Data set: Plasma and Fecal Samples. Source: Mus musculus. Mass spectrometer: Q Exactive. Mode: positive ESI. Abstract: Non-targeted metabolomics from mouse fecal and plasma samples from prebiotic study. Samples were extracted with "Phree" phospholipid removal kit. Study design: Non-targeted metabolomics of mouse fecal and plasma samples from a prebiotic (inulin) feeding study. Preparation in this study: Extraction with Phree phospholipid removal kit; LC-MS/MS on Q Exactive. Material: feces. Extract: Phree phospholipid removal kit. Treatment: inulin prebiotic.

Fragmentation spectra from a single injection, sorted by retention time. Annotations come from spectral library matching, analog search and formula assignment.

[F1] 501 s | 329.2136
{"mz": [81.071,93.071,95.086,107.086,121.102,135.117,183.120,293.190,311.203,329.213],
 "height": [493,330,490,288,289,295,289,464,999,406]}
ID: Ion formula probably C18H33O3S+. Estimated probability 0.76.
Fragment ions: 329.213: C18H33O3S+ precursor; 311.203: C18H31O2S+ loss of H2O; 183.120: C11H19S+ loss of C7H14O3; 135.117: C10H15+ loss of C8H18O3S; 121.102: C9H13+; 107.086: C8H11+; 95.086: C7H11+; 93.071: C7H9+; 81.071: C6H9+

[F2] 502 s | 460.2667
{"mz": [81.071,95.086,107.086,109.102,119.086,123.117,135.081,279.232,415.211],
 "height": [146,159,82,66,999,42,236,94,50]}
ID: Level 4: C25H35N5O2 | [M+Na]+.
Fragment ions: 415.211: C23H28N4NaO2+ loss of C2H7N; 279.232: C18H31O2+ loss of C7H4N5Na; 135.081: C9H11O+; 123.117: C9H15+; 119.086: C9H11+; 109.102: C8H13+; 107.086: C8H11+; 95.086: C7H11+; 81.071: C6H9+

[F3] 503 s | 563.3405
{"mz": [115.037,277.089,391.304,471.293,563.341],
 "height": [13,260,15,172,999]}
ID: No annotation.

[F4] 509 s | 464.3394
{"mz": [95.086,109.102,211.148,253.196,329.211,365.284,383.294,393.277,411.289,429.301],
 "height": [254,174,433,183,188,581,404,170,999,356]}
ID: C27H46NO5+; most likely C27H42O5 as [M+NH4]+. No structure assigned. Likely class: Steroids and steroid derivatives. Estimated probability 0.99.
Fragment ions: 429.301: C27H41O4+ loss of H2O + NH3; 411.289: C27H39O3+ loss of 2 H2O + NH3; 383.294: C26H39O2+ loss of CH7NO3; 365.284: C26H37O+ loss of CH9NO4; 253.196: C19H25+; 211.148: C16H19+; 109.102: C8H13+; 95.086: C7H11+

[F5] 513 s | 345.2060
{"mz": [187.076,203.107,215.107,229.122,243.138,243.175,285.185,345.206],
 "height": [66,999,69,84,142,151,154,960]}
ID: C21H29O4+; most likely C21H28O4 as [M+H]+. No structure assigned. Likely class: Prenol lipids. Estimated probability 0.98.
Possible structures for C21H28O4 [M+H]+ (probability): COC(=O)C1(C)CCCC2(C)c3cc(O)c(C(C)C)cc3C(=O)CC12 (13%); COC(=O)C1(C)CCCC2(C)c3cc(OC)c(C(C)=O)cc3CCC12 (10%); COC(=O)C1(C)CCCC2(C)c3ccc(C(C)C)cc3OC(=O)CC12 (5%); something else (72%)
Fragment ions: 345.206: C21H29O4+ precursor; 285.185: C19H25O2+ loss of C2H4O2; 243.175: C17H23O+ loss of C4H6O3; 243.138: C16H19O2+ loss of C5H10O2; 229.122: C15H17O2+ loss of C6H12O2; 215.107: C14H15O2+ loss of C7H14O2; 203.107: C13H15O2+ loss of C8H14O2; 187.076: C12H11O2+ loss of C9H18O2

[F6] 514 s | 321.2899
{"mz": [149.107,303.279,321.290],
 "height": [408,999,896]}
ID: The ion is C20H37N2O+. Estimated probability 1.00.
Fragment ions: 321.290: C20H37N2O+ precursor; 303.279: C20H35N2+ loss of H2O; 149.107: C9H13N2+ loss of C11H24O

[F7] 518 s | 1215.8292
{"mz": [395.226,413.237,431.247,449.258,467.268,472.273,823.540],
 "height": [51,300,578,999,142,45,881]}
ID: No annotation.

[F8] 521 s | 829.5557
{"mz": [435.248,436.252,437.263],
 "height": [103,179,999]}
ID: No confident match or formula.

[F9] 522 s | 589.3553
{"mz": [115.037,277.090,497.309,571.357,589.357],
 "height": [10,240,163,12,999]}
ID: Not annotated.

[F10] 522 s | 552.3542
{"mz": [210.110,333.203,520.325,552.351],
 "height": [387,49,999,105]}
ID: C28H51NNaO8+; most likely C28H51NO8 as [M+Na]+. No structure assigned. Estimated probability 0.94.
Fragment ions: 552.351: C28H51NNaO8+ precursor; 520.325: C27H47NNaO7+ loss of CH4O; 333.203: C18H30NaO4+; 210.110: C9H17NNaO3+

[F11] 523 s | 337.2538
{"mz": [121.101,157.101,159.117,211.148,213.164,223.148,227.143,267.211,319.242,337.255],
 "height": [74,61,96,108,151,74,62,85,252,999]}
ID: The ion is C24H33O+. Estimated probability 0.99.
Fragment ions: 337.255: C24H33O+ precursor; 319.242: C24H31+ loss of H2O; 267.211: C20H27+ loss of C4H6O; 227.143: C16H19O+ loss of C8H14; 223.148: C17H19+ loss of C7H14O; 213.164: C16H21+ loss of C8H12O; 211.148: C16H19+ loss of C8H14O; 159.117: C12H15+ loss of C12H18O; 157.101: C12H13+ loss of C12H20O; 121.101: C9H13+

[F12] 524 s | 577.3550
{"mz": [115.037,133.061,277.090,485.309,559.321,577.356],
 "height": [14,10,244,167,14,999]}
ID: Unassigned.

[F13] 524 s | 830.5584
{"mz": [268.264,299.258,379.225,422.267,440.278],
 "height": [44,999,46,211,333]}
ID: No annotation.

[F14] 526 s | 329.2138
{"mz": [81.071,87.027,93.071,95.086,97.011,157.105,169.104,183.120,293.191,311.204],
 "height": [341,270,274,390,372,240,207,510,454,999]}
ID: The ion is C18H33O3S+. Estimated probability 0.91.
Fragment ions: 311.204: C18H31O2S+ loss of H2O; 183.120: C11H19S+ loss of C7H14O3; 169.104: C10H17S+ loss of C8H16O3; 157.105: C9H17S+ loss of C9H16O3; 97.011: C5H5S+; 95.086: C7H11+; 93.071: C7H9+; 87.027: C4H7S+; 81.071: C6H9+

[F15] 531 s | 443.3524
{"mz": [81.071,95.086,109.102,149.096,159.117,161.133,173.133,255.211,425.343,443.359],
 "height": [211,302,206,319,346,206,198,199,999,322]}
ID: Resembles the [M+H-H2O]+ spectrum of 7alpha-Hydroxycholesterol (CC(C)CCCC(C)C1CCC2C3C(O)C=C4CC(O)CCC4(C)C3CCC12C, m/z 385.3465); the precursor differs by +C2H2O2. (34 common, 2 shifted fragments) That gives C29H47O3+. The scaffold is a hypothesis.
Fragment ions: 425.343: C29H45O2+ loss of H2O; 255.211: C19H27+ loss of C10H20O3; 173.133: C13H17+; 161.133: C12H17+; 159.117: C12H15+; 109.102: C8H13+; 95.086: C7H11+; 81.071: C6H9+

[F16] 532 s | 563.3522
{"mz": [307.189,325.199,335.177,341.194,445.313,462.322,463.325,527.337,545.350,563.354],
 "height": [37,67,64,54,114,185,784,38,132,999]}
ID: No annotation.

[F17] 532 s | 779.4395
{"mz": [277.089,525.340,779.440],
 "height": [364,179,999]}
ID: Not annotated.

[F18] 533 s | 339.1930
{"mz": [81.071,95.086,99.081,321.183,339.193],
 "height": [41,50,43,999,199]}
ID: C20H28NaO3+; most likely C20H28O3 as [M+Na]+. No structure assigned. Estimated probability 0.91.
Fragment ions: 339.193: C20H28NaO3+ precursor; 321.183: C20H26NaO2+ loss of H2O; 99.081: C6H11O+; 95.086: C7H11+; 81.071: C6H9+

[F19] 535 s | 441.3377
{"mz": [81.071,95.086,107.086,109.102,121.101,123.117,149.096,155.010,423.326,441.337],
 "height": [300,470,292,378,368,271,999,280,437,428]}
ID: Level 3: related to the [M+H-2H2O]+ ion of Obeticholic acid, CCC1C(O)C2C3CCC(C(C)CCC(=O)O)C3(C)CCC2C2(C)CCC(O)CC12, with +C3H4O (+56.0262 Da). (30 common, 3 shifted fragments) Ion formula C29H45O3+. The link is tentative.
Fragment ions: 441.337: C29H45O3+ precursor; 149.096: C10H13O+; 123.117: C9H15+; 121.101: C9H13+; 109.102: C8H13+; 107.086: C8H11+; 95.086: C7H11+; 81.071: C6H9+

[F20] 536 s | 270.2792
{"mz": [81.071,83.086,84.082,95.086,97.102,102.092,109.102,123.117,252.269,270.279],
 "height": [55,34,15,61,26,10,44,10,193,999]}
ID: The ion is C17H36NO+. Estimated probability 1.00.
Fragment ions: 270.279: C17H36NO+ precursor; 252.269: C17H34N+ loss of H2O; 123.117: C9H15+ loss of C8H21NO; 109.102: C8H13+ loss of C9H23NO; 102.092: C5H12NO+ loss of C12H24; 97.102: C7H13+ loss of C10H23NO; 95.086: C7H11+ loss of C10H25NO; 84.082: C5H10N+ loss of C12H26O; 83.086: C6H11+ loss of C11H25NO; 81.071: C6H9+ loss of C11H27NO

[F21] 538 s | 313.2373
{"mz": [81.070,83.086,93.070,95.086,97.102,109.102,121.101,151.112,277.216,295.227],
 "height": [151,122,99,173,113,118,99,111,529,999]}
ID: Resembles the [M+H]+ spectrum of FA 18:2 (m/z 281.2475); the precursor differs by +O2. 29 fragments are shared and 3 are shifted. So [M+H]+ of C18H32O4. Likely change: two more oxygens. The formula is firmer than the structure.
Fragment ions: 295.227: C18H31O3+ loss of H2O; 277.216: C18H29O2+ loss of 2 H2O; 151.112: C10H15O+ loss of C8H18O3; 121.101: C9H13+ loss of C9H20O4; 109.102: C8H13+; 97.102: C7H13+; 95.086: C7H11+; 93.070: C7H9+; 83.086: C6H11+; 81.070: C6H9+

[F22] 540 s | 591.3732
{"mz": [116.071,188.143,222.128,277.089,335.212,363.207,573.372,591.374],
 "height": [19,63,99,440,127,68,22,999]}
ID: Unassigned.

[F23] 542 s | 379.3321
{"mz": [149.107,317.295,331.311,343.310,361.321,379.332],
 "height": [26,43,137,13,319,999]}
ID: The ion is C23H43N2O2+. Estimated probability 1.00.
Fragment ions: 379.332: C23H43N2O2+ precursor; 361.321: C23H41N2O+ loss of H2O; 343.310: C23H39N2+ loss of 2 H2O; 331.311: C22H39N2+ loss of CH4O2; 317.295: C21H37N2+ loss of C2H6O2; 149.107: C9H13N2+

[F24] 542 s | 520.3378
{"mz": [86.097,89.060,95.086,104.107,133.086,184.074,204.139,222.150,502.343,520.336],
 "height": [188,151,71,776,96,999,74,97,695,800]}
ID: LPC 18:2, C26H50NO7P, [M+H]+; lysophosphatidylcholine by its class-specific fragments.
Fragment ions: 520.336: C26H51NO7P+ precursor; 222.150: C13H20NO2+; 204.139: C13H18NO+; 184.074: C5H15NO4P+; 104.107: C5H14NO+; 95.086: C7H11+; 86.097: C5H12N+

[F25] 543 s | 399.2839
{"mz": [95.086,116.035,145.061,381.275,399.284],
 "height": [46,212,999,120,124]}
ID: The ion is C21H39N2O5+. Likely class: Carboxylic acids and derivatives. Estimated probability 0.92.
Fragment ions: 399.284: C21H39N2O5+ precursor; 381.275: C21H37N2O4+ loss of H2O; 145.061: C5H9N2O3+; 116.035: C4H6NO3+; 95.086: C7H11+

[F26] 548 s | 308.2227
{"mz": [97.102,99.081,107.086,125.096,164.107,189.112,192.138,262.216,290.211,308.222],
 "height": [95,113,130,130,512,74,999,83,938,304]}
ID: C18H30NO3+; most likely C18H29NO3 as [M+H]+. No structure assigned. Estimated probability 1.00.
Possible structures for C18H29NO3 [M+H]+ (probability): CCCCCc1ccc(C(=O)CCCCCCCC(=O)O)[nH]1 (in silico) (19%); something else (81%)
Fragment ions: 308.222: C18H30NO3+ precursor; 290.211: C18H28NO2+ loss of H2O; 262.216: C17H28NO+ loss of CH2O2; 192.138: C12H18NO+ loss of C6H12O2; 164.107: C10H14NO+ loss of C8H16O2; 125.096: C8H13O+ loss of C10H17NO2; 107.086: C8H11+; 99.081: C6H11O+; 97.102: C7H13+

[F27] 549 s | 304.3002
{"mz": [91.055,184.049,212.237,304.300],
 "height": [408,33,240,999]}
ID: The ion is C21H38N+. Likely class: Benzene and substituted derivatives. Estimated probability 1.00.
Fragment ions: 304.300: C21H38N+ precursor; 212.237: C14H30N+ loss of C7H8; 91.055: C7H7+

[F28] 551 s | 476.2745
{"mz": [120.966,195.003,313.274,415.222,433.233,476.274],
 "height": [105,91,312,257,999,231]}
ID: LPE 16:0, C21H44NO7P, [M+Na]+ (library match). Class: lysophosphatidylethanolamine.
Fragment ions: 476.274: C21H44NNaO7P+ precursor; 433.233: C19H39NaO7P+ loss of C2H5N; 415.222: C19H37NaO6P+ loss of C2H7NO; 313.274: C19H37O3+ loss of C2H7NNaO4P; 195.003: C3H9NaO6P+

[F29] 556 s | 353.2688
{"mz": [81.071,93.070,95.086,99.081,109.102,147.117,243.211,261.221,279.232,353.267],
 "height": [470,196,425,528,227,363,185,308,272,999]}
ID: The ion is C21H37O4+. Estimated probability 1.00.
Fragment ions: 353.267: C21H37O4+ precursor; 279.232: C18H31O2+ loss of C3H6O2; 261.221: C18H29O+ loss of C3H8O3; 243.211: C18H27+ loss of C3H10O4; 147.117: C11H15+; 109.102: C8H13+; 99.081: C6H11O+; 95.086: C7H11+; 93.070: C7H9+; 81.071: C6H9+

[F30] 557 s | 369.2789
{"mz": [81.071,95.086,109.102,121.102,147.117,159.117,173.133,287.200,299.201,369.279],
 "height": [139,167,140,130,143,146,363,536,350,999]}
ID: The ion is C25H37O2+. Estimated probability 0.96.
Fragment ions: 369.279: C25H37O2+ precursor; 299.201: C20H27O2+ loss of C5H10; 287.200: C19H27O2+ loss of C6H10; 173.133: C13H17+ loss of C12H20O2; 159.117: C12H15+; 147.117: C11H15+; 121.102: C9H13+; 109.102: C8H13+; 95.086: C7H11+; 81.071: C6H9+
